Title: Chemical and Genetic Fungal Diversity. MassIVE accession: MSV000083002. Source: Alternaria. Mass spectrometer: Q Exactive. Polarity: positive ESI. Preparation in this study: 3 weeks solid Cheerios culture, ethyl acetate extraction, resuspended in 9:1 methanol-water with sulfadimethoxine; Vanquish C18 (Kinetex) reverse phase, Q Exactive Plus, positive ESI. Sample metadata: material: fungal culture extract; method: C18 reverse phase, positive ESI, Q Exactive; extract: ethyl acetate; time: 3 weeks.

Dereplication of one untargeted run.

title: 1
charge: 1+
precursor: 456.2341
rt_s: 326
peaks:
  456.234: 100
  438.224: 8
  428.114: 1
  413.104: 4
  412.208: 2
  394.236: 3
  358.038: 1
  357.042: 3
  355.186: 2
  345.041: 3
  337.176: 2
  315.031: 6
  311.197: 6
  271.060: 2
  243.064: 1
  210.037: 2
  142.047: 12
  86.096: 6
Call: Ion C24H35NNaO6+, likely [M+Na]+ of C24H35NO6; structure open. (p = 0.97).
Peak formulas, by exact mass: 86.096 = C5H12N+; 142.047 = C4H9NNaO3+; 210.037 = C7H9NNaO5+; 243.064 = C14H11O4+; 311.197 = C19H28NaO2+ (C5H7NO4 lost); 337.176 = C20H26NaO3+ (C4H9NO3 lost); 355.186 = C20H28NaO4+ (C4H7NO2 lost); 412.208 = C22H31NNaO5+ (C2H4O lost); 438.224 = C24H33NNaO5+ (H2O lost); 456.234 = C24H35NNaO6+ precursor

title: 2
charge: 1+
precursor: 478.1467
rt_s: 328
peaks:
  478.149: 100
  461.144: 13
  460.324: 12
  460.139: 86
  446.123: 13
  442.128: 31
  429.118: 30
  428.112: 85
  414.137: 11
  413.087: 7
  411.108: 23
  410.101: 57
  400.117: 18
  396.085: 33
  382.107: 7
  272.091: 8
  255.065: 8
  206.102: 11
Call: Ion C26H24NO8+, likely [M+H]+ of C26H23NO8; structure open. (p = 0.96).
Peak formulas, by exact mass: 255.065 = C15H11O4+; 272.091 = C15H14NO4+; 382.107 = C24H16NO4+ (C2H8O4 lost); 396.085 = C24H14NO5+ (C2H10O3 lost); 400.117 = C24H18NO5+ (C2H6O3 lost); 410.101 = C25H16NO5+ (CH8O3 lost); 411.108 = C22H19O8+ (C4H5N lost); 428.112 = C25H18NO6+ (CH6O2 lost); 442.128 = C26H20NO6+ (2 H2O lost); 446.123 = C25H20NO7+ (CH4O lost); 460.139 = C26H22NO7+ (H2O lost); 478.149 = C26H24NO8+ precursor

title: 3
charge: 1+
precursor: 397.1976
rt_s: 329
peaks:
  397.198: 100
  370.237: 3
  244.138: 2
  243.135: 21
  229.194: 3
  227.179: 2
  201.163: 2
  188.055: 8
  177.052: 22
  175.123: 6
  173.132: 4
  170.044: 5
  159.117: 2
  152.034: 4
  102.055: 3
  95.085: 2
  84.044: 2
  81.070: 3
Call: Ion C22H30NaO5+, likely [M+Na]+ of C22H30O5; structure open. (p = 0.94).
Peak formulas, by exact mass: 81.070 = C6H9+; 95.085 = C7H11+; 159.117 = C12H15+; 173.132 = C13H17+; 177.052 = C8H10NaO3+; 201.163 = C15H21+ (C7H9NaO5 lost); 227.179 = C17H23+ (C5H7NaO5 lost); 229.194 = C17H25+ (C5H5NaO5 lost); 243.135 = C14H20NaO2+ (C8H10O3 lost); 397.198 = C22H30NaO5+ precursor

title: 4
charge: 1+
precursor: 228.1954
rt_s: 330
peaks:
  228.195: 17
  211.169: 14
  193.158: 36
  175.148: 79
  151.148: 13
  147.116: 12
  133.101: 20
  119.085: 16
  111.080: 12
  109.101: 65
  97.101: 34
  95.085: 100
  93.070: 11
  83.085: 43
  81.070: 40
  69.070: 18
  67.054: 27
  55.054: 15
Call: Composition C13H26NO2+; not identified further. Class: Fatty Acyls. (p = 1.00).
Peak formulas, by exact mass: 55.054 = C4H7+ (C9H19NO2 lost); 67.054 = C5H7+ (C8H19NO2 lost); 69.070 = C5H9+ (C8H17NO2 lost); 81.070 = C6H9+ (C7H17NO2 lost); 83.085 = C6H11+ (C7H15NO2 lost); 93.070 = C7H9+ (C6H17NO2 lost); 95.085 = C7H11+ (C6H15NO2 lost); 97.101 = C7H13+ (C6H13NO2 lost); 109.101 = C8H13+ (C5H13NO2 lost); 111.080 = C7H11O+ (C6H15NO lost); 119.085 = C9H11+ (C4H15NO2 lost); 133.101 = C10H13+ (C3H13NO2 lost); 147.116 = C11H15+ (C2H11NO2 lost); 151.148 = C11H19+ (C2H7NO2 lost); 175.148 = C13H19+ (2 H2O + NH3 lost); 193.158 = C13H21O+ (H2O + NH3 lost); 211.169 = C13H23O2+ (NH3 lost); 228.195 = C13H26NO2+ precursor

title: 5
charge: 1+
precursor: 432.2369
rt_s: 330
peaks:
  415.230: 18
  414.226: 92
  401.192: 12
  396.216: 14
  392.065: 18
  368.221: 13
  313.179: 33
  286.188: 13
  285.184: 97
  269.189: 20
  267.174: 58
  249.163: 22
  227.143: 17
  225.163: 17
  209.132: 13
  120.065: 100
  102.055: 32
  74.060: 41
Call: Ion C24H34NO6+, likely [M+H]+ of C24H33NO6; structure open. (p = 0.70).
Peak formulas, by exact mass: 74.060 = C3H8NO+; 102.055 = C4H8NO2+; 120.065 = C4H10NO3+; 209.132 = C16H17+; 225.163 = C17H21+; 227.143 = C16H19O+; 249.163 = C19H21+ (C5H13NO6 lost); 267.174 = C19H23O+ (C5H11NO5 lost); 269.189 = C19H25O+ (C5H9NO5 lost); 285.184 = C19H25O2+ (C5H9NO4 lost); 313.179 = C20H25O3+ (C4H9NO3 lost); 368.221 = C23H30NO3+ (CH2O2 + H2O lost); 396.216 = C24H30NO4+ (2 H2O lost); 414.226 = C24H32NO5+ (H2O lost)

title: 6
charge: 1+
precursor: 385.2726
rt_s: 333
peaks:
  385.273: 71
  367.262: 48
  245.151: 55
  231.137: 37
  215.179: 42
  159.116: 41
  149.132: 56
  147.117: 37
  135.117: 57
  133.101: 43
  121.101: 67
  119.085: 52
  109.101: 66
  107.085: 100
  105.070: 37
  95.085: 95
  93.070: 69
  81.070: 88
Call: Composition C25H37O3+; not identified further. Class: Prenol lipids. (p = 1.00).
Peak formulas, by exact mass: 81.070 = C6H9+; 93.070 = C7H9+; 95.085 = C7H11+; 105.070 = C8H9+; 107.085 = C8H11+; 109.101 = C8H13+; 119.085 = C9H11+; 133.101 = C10H13+; 135.117 = C10H15+; 147.117 = C11H15+; 149.132 = C11H17+; 159.116 = C12H15+; 215.179 = C16H23+ (C9H14O3 lost); 231.137 = C15H19O2+ (C10H18O lost); 367.262 = C25H35O2+ (H2O lost); 385.273 = C25H37O3+ precursor

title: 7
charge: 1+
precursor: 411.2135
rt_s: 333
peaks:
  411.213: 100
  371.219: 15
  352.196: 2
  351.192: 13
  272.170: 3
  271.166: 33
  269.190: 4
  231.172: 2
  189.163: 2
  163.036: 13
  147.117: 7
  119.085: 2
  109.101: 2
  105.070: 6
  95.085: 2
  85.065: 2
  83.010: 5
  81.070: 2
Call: Ion C23H32NaO5+, likely [M+Na]+ of C23H32O5; structure open. (p = 0.93).
Peak formulas, by exact mass: 81.070 = C6H9+; 83.010 = C2H4NaO2+; 85.065 = C5H9O+; 95.085 = C7H11+; 105.070 = C8H9+; 109.101 = C8H13+; 119.085 = C9H11+; 147.117 = C11H15+; 163.036 = C7H8NaO3+; 189.163 = C14H21+; 231.172 = C14H24NaO+ (C9H8O4 lost); 269.190 = C19H25O+ (C4H7NaO4 lost); 271.166 = C16H24NaO2+ (C7H8O3 lost); 351.192 = C21H28NaO3+ (C2H4O2 lost); 411.213 = C23H32NaO5+ precursor

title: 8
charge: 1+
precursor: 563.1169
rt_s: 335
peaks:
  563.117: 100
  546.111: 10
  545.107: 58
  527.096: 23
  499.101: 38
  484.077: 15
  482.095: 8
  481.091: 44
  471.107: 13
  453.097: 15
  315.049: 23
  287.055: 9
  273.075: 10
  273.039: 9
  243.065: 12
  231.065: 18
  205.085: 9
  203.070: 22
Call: Ion C29H23O12+, likely [M+H]+ of C29H22O12; structure open. (p = 0.96).
Peak formulas, by exact mass: 203.070 = C12H11O3+; 205.085 = C12H13O3+; 231.065 = C13H11O4+; 243.065 = C14H11O4+; 273.039 = C14H9O6+; 273.075 = C15H13O5+; 287.055 = C15H11O6+; 315.049 = C16H11O7+; 453.097 = C27H17O7+ (C2H6O5 lost); 471.107 = C27H19O8+ (C2H4O4 lost); 481.091 = C28H17O8+ (CH6O4 lost); 484.077 = C27H16O9+•; 499.101 = C28H19O9+ (CH2O2 + H2O lost); 527.096 = C29H19O10+ (2 H2O lost); 545.107 = C29H21O11+ (H2O lost); 563.117 = C29H23O12+ precursor

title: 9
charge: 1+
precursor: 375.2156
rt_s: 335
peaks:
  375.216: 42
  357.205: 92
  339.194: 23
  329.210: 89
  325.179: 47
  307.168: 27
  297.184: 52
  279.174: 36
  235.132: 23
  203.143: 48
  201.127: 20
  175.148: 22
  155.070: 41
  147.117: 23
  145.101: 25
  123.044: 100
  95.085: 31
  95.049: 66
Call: Composition C22H31O5+; not identified further. Class: Prenol lipids. (p = 1.00).
Peak formulas, by exact mass: 95.049 = C6H7O+; 95.085 = C7H11+; 123.044 = C7H7O2+; 145.101 = C11H13+; 147.117 = C11H15+; 155.070 = C8H11O3+; 175.148 = C13H19+; 201.127 = C14H17O+ (C8H14O4 lost); 203.143 = C14H19O+ (C8H12O4 lost); 235.132 = C14H19O3+ (C8H12O2 lost); 279.174 = C20H23O+ (C2H8O4 lost); 297.184 = C20H25O2+ (C2H6O3 lost); 307.168 = C21H23O2+ (CH8O3 lost); 325.179 = C21H25O3+ (CH6O2 lost); 329.210 = C21H29O3+ (CH2O2 lost); 339.194 = C22H27O3+ (2 H2O lost); 357.205 = C22H29O4+ (H2O lost); 375.216 = C22H31O5+ precursor

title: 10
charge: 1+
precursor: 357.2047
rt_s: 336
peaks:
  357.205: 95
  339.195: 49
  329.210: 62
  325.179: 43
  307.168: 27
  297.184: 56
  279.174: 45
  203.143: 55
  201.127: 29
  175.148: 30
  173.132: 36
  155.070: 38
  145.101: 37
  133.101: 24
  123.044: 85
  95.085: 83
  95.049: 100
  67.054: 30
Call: Composition C22H29O4+; not identified further. Class: Prenol lipids. (p = 1.00).
Peak formulas, by exact mass: 67.054 = C5H7+; 95.049 = C6H7O+; 95.085 = C7H11+; 123.044 = C7H7O2+; 133.101 = C10H13+; 145.101 = C11H13+; 155.070 = C8H11O3+; 173.132 = C13H17+ (C9H12O4 lost); 175.148 = C13H19+ (C9H10O4 lost); 201.127 = C14H17O+ (C8H12O3 lost); 203.143 = C14H19O+ (C8H10O3 lost); 279.174 = C20H23O+ (C2H6O3 lost); 297.184 = C20H25O2+ (C2H4O2 lost); 307.168 = C21H23O2+ (CH6O2 lost); 325.179 = C21H25O3+ (CH4O lost); 329.210 = C21H29O3+ (CO lost); 339.195 = C22H27O3+ (H2O lost); 357.205 = C22H29O4+ precursor

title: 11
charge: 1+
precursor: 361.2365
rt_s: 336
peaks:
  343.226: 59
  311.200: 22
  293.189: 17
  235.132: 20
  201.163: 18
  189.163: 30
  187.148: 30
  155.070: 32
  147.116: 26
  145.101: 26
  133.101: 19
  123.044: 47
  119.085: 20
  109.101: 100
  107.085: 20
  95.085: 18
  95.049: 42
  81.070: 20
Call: Composition C22H33O4+; not identified further. Class: Prenol lipids. (p = 1.00).
Peak formulas, by exact mass: 81.070 = C6H9+; 95.049 = C6H7O+; 95.085 = C7H11+; 107.085 = C8H11+; 109.101 = C8H13+; 119.085 = C9H11+; 123.044 = C7H7O2+; 133.101 = C10H13+; 145.101 = C11H13+; 147.116 = C11H15+; 155.070 = C8H11O3+; 187.148 = C14H19+ (C8H14O4 lost); 189.163 = C14H21+ (C8H12O4 lost); 201.163 = C15H21+ (C7H12O4 lost); 235.132 = C14H19O3+ (C8H14O lost); 293.189 = C21H25O+ (CH8O3 lost); 311.200 = C21H27O2+ (CH6O2 lost); 343.226 = C22H31O3+ (H2O lost)

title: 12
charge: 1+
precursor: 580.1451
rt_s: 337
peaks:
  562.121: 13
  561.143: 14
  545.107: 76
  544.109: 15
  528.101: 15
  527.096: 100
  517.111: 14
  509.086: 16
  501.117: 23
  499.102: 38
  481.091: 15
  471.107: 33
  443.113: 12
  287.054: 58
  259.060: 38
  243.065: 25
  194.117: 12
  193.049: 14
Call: Ion C29H26NO12+, likely [M+NH4]+ of C29H22O12; structure open. (p = 0.97).
Peak formulas, by exact mass: 193.049 = C10H9O4+; 194.117 = C11H16NO2+; 243.065 = C14H11O4+; 259.060 = C14H11O5+; 287.054 = C15H11O6+; 443.113 = C26H19O7+ (C3H7NO5 lost); 471.107 = C27H19O8+ (C2H7NO4 lost); 481.091 = C28H17O8+ (CH9NO4 lost); 499.102 = C28H19O9+ (CH7NO3 lost); 501.117 = C28H21O9+ (CH5NO3 lost); 509.086 = C29H17O9+ (H9NO3 lost); 517.111 = C28H21O10+ (CH5NO2 lost); 527.096 = C29H19O10+ (2 H2O + NH3 lost); 545.107 = C29H21O11+ (H2O + NH3 lost)

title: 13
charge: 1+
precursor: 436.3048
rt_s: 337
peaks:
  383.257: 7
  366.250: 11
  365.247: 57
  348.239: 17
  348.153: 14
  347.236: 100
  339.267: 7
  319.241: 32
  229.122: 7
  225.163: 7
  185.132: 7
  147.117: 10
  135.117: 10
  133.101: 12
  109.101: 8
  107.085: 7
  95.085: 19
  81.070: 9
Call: Ion C25H42NO5+, likely [M+NH4]+ of C25H38O5; structure open. (p = 0.97).
Peak formulas, by exact mass: 81.070 = C6H9+; 95.085 = C7H11+; 107.085 = C8H11+; 109.101 = C8H13+; 133.101 = C10H13+; 135.117 = C10H15+; 147.117 = C11H15+; 185.132 = C14H17+; 225.163 = C17H21+; 229.122 = C15H17O2+; 319.241 = C24H31+ (CH11NO5 lost); 339.267 = C24H35O+ (CH7NO4 lost); 347.236 = C25H31O+ (H11NO4 lost); 365.247 = C25H33O2+ (H9NO3 lost); 383.257 = C25H35O3+ (2 H2O + NH3 lost)

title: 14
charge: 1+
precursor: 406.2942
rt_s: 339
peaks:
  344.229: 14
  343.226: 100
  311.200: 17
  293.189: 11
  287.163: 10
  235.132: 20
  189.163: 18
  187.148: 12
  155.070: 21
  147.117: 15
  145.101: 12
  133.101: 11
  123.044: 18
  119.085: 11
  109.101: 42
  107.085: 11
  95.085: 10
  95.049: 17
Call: Ion C24H40NO4+, likely [M+NH4]+ of C24H36O4; structure open. (p = 0.98).
Peak formulas, by exact mass: 95.049 = C6H7O+; 95.085 = C7H11+; 107.085 = C8H11+; 109.101 = C8H13+; 119.085 = C9H11+; 123.044 = C7H7O2+; 133.101 = C10H13+; 145.101 = C11H13+; 147.117 = C11H15+; 155.070 = C8H11O3+; 187.148 = C14H19+; 189.163 = C14H21+; 235.132 = C14H19O3+ (C10H21NO lost); 293.189 = C21H25O+ (C3H15NO3 lost); 311.200 = C21H27O2+ (C3H13NO2 lost); 343.226 = C22H31O3+ (C2H9NO lost)

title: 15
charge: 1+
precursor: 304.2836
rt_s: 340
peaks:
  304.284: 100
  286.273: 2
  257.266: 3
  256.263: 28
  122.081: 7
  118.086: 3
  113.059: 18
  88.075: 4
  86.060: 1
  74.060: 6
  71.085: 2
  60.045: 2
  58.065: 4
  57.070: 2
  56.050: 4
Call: Composition C17H38NO3+; not identified further. Class: Organonitrogen compounds. (p = 0.99).
Peak formulas, by exact mass: 56.050 = C3H6N+; 57.070 = C4H9+; 58.065 = C3H8N+; 60.045 = C2H6NO+; 71.085 = C5H11+; 74.060 = C3H8NO+; 86.060 = C4H8NO+; 88.075 = C4H10NO+; 113.059 = C6H9O2+ (C11H29NO lost); 118.086 = C5H12NO2+ (C12H26O lost); 122.081 = C4H12NO3+ (C13H26 lost); 256.263 = C16H34NO+ (CH4O2 lost); 286.273 = C17H36NO2+ (H2O lost); 304.284 = C17H38NO3+ precursor

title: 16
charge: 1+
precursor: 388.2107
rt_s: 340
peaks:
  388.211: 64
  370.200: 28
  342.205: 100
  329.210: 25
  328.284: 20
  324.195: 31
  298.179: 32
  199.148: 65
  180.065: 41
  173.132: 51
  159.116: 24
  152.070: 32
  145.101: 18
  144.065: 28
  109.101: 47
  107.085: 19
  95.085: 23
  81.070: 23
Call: Composition C22H30NO5+; not identified further. (p = 1.00).
Peak formulas, by exact mass: 81.070 = C6H9+; 95.085 = C7H11+; 107.085 = C8H11+; 109.101 = C8H13+; 144.065 = C6H10NO3+; 145.101 = C11H13+; 152.070 = C8H10NO2+; 159.116 = C12H15+; 173.132 = C13H17+; 180.065 = C9H10NO3+; 199.148 = C15H19+ (C7H11NO5 lost); 298.179 = C19H24NO2+ (C3H6O3 lost); 324.195 = C21H26NO2+ (CH2O2 + H2O lost); 329.210 = C21H29O3+ (CHNO2 lost); 342.205 = C21H28NO3+ (CH2O2 lost); 370.200 = C22H28NO4+ (H2O lost); 388.211 = C22H30NO5+ precursor

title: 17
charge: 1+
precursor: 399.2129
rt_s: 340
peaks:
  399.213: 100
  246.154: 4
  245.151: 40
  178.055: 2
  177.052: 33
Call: Ion C22H32NaO5+, likely [M+Na]+ of C22H32O5; structure open. (p = 0.98).
Peak formulas, by exact mass: 177.052 = C8H10NaO3+; 245.151 = C14H22NaO2+ (C8H10O3 lost); 399.213 = C22H32NaO5+ precursor

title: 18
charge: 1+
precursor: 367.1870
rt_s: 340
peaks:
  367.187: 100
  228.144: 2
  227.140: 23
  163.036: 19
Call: Ion C21H28NaO4+, likely [M+Na]+ of C21H28O4; structure open. (p = 0.90).
Peak formulas, by exact mass: 163.036 = C7H8NaO3+; 227.140 = C14H20NaO+ (C7H8O3 lost); 367.187 = C21H28NaO4+ precursor
Chance of each structure for C21H28O4 [M+Na]+: CC1CC(=O)C2=C(O1)OC1(C)CCC3C(C)(C)C=CC(=O)C3(C)C1C2 (0.16); CC1CC2=C(CC3C(C)(CCC4C(C)(C)C=CC(=O)C43C)O2)C(=O)O1 (0.09); CC(C=O)=CCCC(C)C1=CCC2(C)OC3=C(CC12)C(=O)CCC3O (0.05); other (0.70)

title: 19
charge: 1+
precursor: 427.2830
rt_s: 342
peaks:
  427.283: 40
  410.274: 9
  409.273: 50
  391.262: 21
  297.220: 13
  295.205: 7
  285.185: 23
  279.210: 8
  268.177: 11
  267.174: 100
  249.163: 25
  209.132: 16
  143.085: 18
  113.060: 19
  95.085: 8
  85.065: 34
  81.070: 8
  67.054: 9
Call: Composition C27H39O4+; not identified further. (p = 0.99).
Peak formulas, by exact mass: 67.054 = C5H7+; 81.070 = C6H9+; 85.065 = C5H9O+; 95.085 = C7H11+; 113.060 = C6H9O2+; 143.085 = C11H11+; 209.132 = C16H17+; 249.163 = C19H21+ (C8H18O4 lost); 267.174 = C19H23O+ (C8H16O3 lost); 279.210 = C21H27+ (C6H12O4 lost); 285.185 = C19H25O2+ (C8H14O2 lost); 295.205 = C21H27O+ (C6H12O3 lost); 297.220 = C21H29O+ (C6H10O3 lost); 391.262 = C27H35O2+ (2 H2O lost); 409.273 = C27H37O3+ (H2O lost); 427.283 = C27H39O4+ precursor

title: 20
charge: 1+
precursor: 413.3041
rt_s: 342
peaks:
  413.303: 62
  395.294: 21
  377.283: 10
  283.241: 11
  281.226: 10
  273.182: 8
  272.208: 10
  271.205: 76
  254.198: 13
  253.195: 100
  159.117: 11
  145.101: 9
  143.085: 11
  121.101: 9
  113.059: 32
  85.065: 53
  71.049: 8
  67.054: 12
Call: Composition C27H41O3+; not identified further. Class: Steroids and steroid derivatives. (p = 0.99).
Peak formulas, by exact mass: 67.054 = C5H7+; 71.049 = C4H7O+; 85.065 = C5H9O+; 113.059 = C6H9O2+; 143.085 = C11H11+; 145.101 = C11H13+; 159.117 = C12H15+; 253.195 = C19H25+ (C8H16O3 lost); 271.205 = C19H27O+ (C8H14O2 lost); 281.226 = C21H29+ (C6H12O3 lost); 283.241 = C21H31+ (C6H10O3 lost); 377.283 = C27H37O+ (2 H2O lost); 395.294 = C27H39O2+ (H2O lost); 413.303 = C27H41O3+ precursor

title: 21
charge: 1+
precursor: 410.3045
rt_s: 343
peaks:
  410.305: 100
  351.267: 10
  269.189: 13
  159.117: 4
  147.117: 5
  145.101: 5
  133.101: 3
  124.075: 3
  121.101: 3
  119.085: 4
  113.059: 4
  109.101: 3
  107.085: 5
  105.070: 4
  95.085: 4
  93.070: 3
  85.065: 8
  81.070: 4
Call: Composition C27H40NO2+; not identified further. (p = 0.93).
Peak formulas, by exact mass: 81.070 = C6H9+; 85.065 = C5H9O+; 93.070 = C7H9+; 95.085 = C7H11+; 105.070 = C8H9+; 107.085 = C8H11+; 109.101 = C8H13+; 113.059 = C6H9O2+; 119.085 = C9H11+; 124.075 = C7H10NO+; 133.101 = C10H13+; 145.101 = C11H13+; 147.117 = C11H15+; 159.117 = C12H15+; 269.189 = C19H25O+ (C8H15NO lost); 351.267 = C25H35O+ (C2H5NO lost); 410.305 = C27H40NO2+ precursor

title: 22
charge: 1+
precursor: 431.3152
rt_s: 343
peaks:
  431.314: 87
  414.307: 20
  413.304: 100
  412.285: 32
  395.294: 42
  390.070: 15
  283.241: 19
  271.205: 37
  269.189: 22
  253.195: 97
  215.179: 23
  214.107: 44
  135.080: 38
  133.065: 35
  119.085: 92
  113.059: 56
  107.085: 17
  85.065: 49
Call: Ion formula probably C27H43O4+. (p = 0.81).
Peak formulas, by exact mass: 85.065 = C5H9O+; 107.085 = C8H11+; 113.059 = C6H9O2+; 119.085 = C9H11+; 133.065 = C9H9O+; 135.080 = C9H11O+; 215.179 = C16H23+; 253.195 = C19H25+ (C8H18O4 lost); 269.189 = C19H25O+ (C8H18O3 lost); 271.205 = C19H27O+ (C8H16O3 lost); 283.241 = C21H31+ (C6H12O4 lost); 395.294 = C27H39O2+ (2 H2O lost); 413.304 = C27H41O3+ (H2O lost); 431.314 = C27H43O4+ precursor

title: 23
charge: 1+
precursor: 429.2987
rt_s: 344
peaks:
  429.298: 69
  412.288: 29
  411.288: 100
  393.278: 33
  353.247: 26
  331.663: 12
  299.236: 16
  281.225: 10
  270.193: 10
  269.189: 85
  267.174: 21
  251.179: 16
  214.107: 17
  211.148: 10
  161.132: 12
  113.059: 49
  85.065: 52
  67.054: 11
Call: Composition C27H41O4+; not identified further. (p = 1.00).
Peak formulas, by exact mass: 67.054 = C5H7+; 85.065 = C5H9O+; 113.059 = C6H9O2+; 161.132 = C12H17+; 211.148 = C16H19+; 251.179 = C19H23+ (C8H18O4 lost); 267.174 = C19H23O+ (C8H18O3 lost); 269.189 = C19H25O+ (C8H16O3 lost); 281.225 = C21H29+ (C6H12O4 lost); 299.236 = C21H31O+ (C6H10O3 lost); 353.247 = C24H33O2+ (C3H8O2 lost); 393.278 = C27H37O2+ (2 H2O lost); 411.288 = C27H39O3+ (H2O lost); 429.298 = C27H41O4+ precursor

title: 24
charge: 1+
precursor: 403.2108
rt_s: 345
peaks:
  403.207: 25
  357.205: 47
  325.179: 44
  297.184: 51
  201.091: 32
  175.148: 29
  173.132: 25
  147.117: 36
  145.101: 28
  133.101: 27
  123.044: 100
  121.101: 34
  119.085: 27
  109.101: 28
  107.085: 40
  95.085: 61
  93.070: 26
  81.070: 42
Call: Composition C23H31O6+; not identified further. Class: Prenol lipids. (p = 1.00).
Peak formulas, by exact mass: 81.070 = C6H9+; 93.070 = C7H9+; 95.085 = C7H11+; 107.085 = C8H11+; 109.101 = C8H13+; 119.085 = C9H11+; 123.044 = C7H7O2+; 133.101 = C10H13+; 145.101 = C11H13+; 147.117 = C11H15+; 173.132 = C13H17+; 175.148 = C13H19+; 201.091 = C13H13O2+; 297.184 = C20H25O2+ (C3H6O4 lost); 325.179 = C21H25O3+ (C2H6O3 lost); 357.205 = C22H29O4+ (CH2O2 lost); 403.207 = C23H31O6+ precursor

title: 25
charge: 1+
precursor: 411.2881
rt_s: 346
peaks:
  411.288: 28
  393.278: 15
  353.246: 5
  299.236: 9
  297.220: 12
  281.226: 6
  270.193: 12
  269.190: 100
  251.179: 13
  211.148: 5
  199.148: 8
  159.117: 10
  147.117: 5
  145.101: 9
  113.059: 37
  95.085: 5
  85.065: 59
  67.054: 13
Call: Composition C27H39O3+; not identified further. Class: Steroids and steroid derivatives. (p = 1.00).
Peak formulas, by exact mass: 67.054 = C5H7+; 85.065 = C5H9O+; 95.085 = C7H11+; 113.059 = C6H9O2+; 145.101 = C11H13+; 147.117 = C11H15+; 159.117 = C12H15+; 199.148 = C15H19+; 211.148 = C16H19+; 251.179 = C19H23+ (C8H16O3 lost); 269.190 = C19H25O+ (C8H14O2 lost); 281.226 = C21H29+ (C6H10O3 lost); 297.220 = C21H29O+ (C6H10O2 lost); 299.236 = C21H31O+ (C6H8O2 lost); 353.246 = C24H33O2+ (C3H6O lost); 393.278 = C27H37O2+ (H2O lost); 411.288 = C27H39O3+ precursor

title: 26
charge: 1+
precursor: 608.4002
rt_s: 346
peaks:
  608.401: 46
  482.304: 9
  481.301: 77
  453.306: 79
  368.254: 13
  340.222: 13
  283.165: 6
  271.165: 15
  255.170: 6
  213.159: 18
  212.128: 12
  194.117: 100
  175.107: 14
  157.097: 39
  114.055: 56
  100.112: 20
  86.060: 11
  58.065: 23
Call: Composition C31H54N5O7+; not identified further. Class: Peptidomimetics. (p = 1.00).
Peak formulas, by exact mass: 58.065 = C3H8N+; 86.060 = C4H8NO+; 100.112 = C6H14N+; 114.055 = C5H8NO2+; 157.097 = C7H13N2O2+; 175.107 = C7H15N2O3+; 194.117 = C11H16NO2+; 212.128 = C11H18NO3+; 213.159 = C11H21N2O2+; 255.170 = C13H23N2O3+; 271.165 = C13H23N2O4+; 283.165 = C14H23N2O4+; 340.222 = C17H30N3O4+; 368.254 = C19H34N3O4+; 453.306 = C23H41N4O5+ (C8H13NO2 lost); 481.301 = C24H41N4O6+ (C7H13NO lost); 608.401 = C31H54N5O7+ precursor

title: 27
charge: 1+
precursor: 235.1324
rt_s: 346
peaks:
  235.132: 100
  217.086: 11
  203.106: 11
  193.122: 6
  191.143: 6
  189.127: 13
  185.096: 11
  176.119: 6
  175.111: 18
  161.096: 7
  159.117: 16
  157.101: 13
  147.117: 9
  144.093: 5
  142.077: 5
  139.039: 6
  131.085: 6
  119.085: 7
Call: Composition C14H19O3+; not identified further. (p = 1.00).
Peak formulas, by exact mass: 119.085 = C9H11+ (C5H8O3 lost); 131.085 = C10H11+ (C4H8O3 lost); 139.039 = C7H7O3+ (C7H12 lost); 142.077 = C11H10+•; 144.093 = C11H12+•; 147.117 = C11H15+ (C3H4O3 lost); 157.101 = C12H13+ (C2H6O3 lost); 159.117 = C12H15+ (C2H4O3 lost); 161.096 = C11H13O+ (C3H6O2 lost); 175.111 = C12H15O+ (C2H4O2 lost); 176.119 = C12H16O+•; 185.096 = C13H13O+ (CH6O2 lost); 189.127 = C13H17O+ (CH2O2 lost); 191.143 = C13H19O+ (CO2 lost); 193.122 = C12H17O2+ (C2H2O lost); 203.106 = C13H15O2+ (CH4O lost); 235.132 = C14H19O3+ precursor

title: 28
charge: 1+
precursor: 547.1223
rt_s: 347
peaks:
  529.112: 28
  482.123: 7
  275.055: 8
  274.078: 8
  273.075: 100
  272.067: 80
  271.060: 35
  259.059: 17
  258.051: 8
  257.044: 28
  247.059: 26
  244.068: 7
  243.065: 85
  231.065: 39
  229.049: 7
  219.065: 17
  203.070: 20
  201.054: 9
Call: Composition C29H23O11+; not identified further. (p = 1.00).
Peak formulas, by exact mass: 201.054 = C12H9O3+; 203.070 = C12H11O3+; 219.065 = C12H11O4+; 229.049 = C13H9O4+; 231.065 = C13H11O4+; 243.065 = C14H11O4+; 247.059 = C13H11O5+; 257.044 = C14H9O5+; 259.059 = C14H11O5+; 271.060 = C15H11O5+; 272.067 = C15H12O5+•; 273.075 = C15H13O5+; 275.055 = C14H11O6+; 529.112 = C29H21O10+ (H2O lost)

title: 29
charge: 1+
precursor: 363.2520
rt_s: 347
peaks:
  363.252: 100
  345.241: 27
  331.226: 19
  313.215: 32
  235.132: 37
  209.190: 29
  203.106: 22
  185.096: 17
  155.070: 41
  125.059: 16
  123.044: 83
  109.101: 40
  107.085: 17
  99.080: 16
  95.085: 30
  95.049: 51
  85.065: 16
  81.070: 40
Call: Composition C22H35O4+; not identified further. Class: Prenol lipids. (p = 1.00).
Peak formulas, by exact mass: 81.070 = C6H9+; 85.065 = C5H9O+; 95.049 = C6H7O+; 95.085 = C7H11+; 99.080 = C6H11O+; 107.085 = C8H11+; 109.101 = C8H13+; 123.044 = C7H7O2+; 125.059 = C7H9O2+; 155.070 = C8H11O3+; 185.096 = C13H13O+ (C9H22O3 lost); 203.106 = C13H15O2+ (C9H20O2 lost); 209.190 = C14H25O+ (C8H10O3 lost); 235.132 = C14H19O3+ (C8H16O lost); 313.215 = C21H29O2+ (CH6O2 lost); 331.226 = C21H31O3+ (CH4O lost); 345.241 = C22H33O3+ (H2O lost); 363.252 = C22H35O4+ precursor
